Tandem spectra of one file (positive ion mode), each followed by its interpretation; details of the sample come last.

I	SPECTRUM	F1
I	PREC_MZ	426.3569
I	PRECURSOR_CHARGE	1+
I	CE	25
- 85.0288 [56] = C4H5O2+
- 230.2482 [2]
- 301.2405 [4]
- 367.2837 [5] = C22H39O4+ loss of C3H9N
- 426.3576 [100] = precursor
Call: Ion formula C25H48NO4+; adduct and structure open. Likely class: Fatty Acyls. (p = 0.95). RT 247 s.

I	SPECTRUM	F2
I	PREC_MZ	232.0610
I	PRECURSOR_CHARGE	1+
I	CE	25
- 144.9926 [9] = C3H6NaO3S+ loss of C4H9NO
- 159.0061 [1]
- 182.0231 [1]
- 189.0167 [1]
- 208.9543 [1]
- 232.0608 [100] = precursor
Call: [M+Na]+ of C7H15NO4S: 3[N-Morpholino]propane sulfonic acid, O=S(=O)(O)CCCN1CCOCC1, or an isomer much like it. (p = 0.96). RT 248 s.
Ranked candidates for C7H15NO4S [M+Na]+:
3[N-Morpholino]propane sulfonic acid, O=S(=O)(O)CCCN1CCOCC1 0.49
none of these 0.51

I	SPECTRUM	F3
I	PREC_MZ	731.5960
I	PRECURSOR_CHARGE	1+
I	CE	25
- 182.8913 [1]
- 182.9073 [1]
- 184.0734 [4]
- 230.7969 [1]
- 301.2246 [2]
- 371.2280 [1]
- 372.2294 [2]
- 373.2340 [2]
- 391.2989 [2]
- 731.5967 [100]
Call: No annotation. RT 249 s.

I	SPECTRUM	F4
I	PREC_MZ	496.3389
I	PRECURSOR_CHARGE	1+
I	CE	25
- 86.0968 [6] = C5H12N+
- 104.1072 [65] = C5H14NO+
- 184.0730 [100] = C5H15NO4P+
- 478.3283 [13] = C24H49NO6P+ loss of H2O
- 496.3387 [37] = precursor
Call: LPC 16:0, C24H50NO7P, [M+H]+; lysophosphatidylcholine by its class-specific fragments. RT 249 s.

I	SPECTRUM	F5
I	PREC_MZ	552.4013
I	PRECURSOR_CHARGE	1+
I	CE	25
- 86.0966 [5] = C5H12N+
- 104.1071 [74] = C5H14NO+
- 184.0730 [100] = C5H15NO4P+
- 286.0901 [3]
- 496.2670 [5]
- 534.3907 [15] = C28H57NO6P+ loss of H2O
- 552.3994 [39] = precursor
Call: [M+H]+ of LPC 20:0, C28H58NO7P (rule-based lipid annotation). RT 250 s.

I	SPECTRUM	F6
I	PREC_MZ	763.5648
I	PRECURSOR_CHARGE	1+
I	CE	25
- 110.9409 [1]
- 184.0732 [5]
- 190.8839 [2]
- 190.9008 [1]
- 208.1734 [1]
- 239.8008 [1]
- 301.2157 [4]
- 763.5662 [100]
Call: Unknown. RT 250 s.

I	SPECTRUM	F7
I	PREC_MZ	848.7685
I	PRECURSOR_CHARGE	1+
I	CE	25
- 81.0703 [7] = C6H9+
- 83.0860 [5] = C6H11+
- 95.0858 [9] = C7H11+
- 109.1013 [6] = C8H13+
- 184.0730 [20]
- 239.2356 [5]
- 549.4864 [20] = C35H65O4+
- 551.5013 [37]
- 575.5018 [100] = C37H67O4+
- 577.5162 [18]
Call: [M+NH4]+ of TG 50:2, C53H98O6 (rule-based lipid annotation). RT 250 s.

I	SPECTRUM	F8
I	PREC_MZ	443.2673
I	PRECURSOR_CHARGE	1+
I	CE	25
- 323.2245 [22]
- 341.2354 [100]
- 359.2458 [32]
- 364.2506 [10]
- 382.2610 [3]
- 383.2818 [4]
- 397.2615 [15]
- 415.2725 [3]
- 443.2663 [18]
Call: No annotation. RT 250 s.

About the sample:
Species: Mus musculus
Mass spectrometer: Thermo Q Exactive Plus Orbitrap
This injection: material: liver; treatment: 24 h fasting then N-acetylcysteine; time: 3 h NAC; genotype: wild type; method: positive mode, reversed phase C18; chromatography: Reversed phase; ACQUITY UPLC CSH C18 (100 x 2.1mm,1.7um)
Dataset: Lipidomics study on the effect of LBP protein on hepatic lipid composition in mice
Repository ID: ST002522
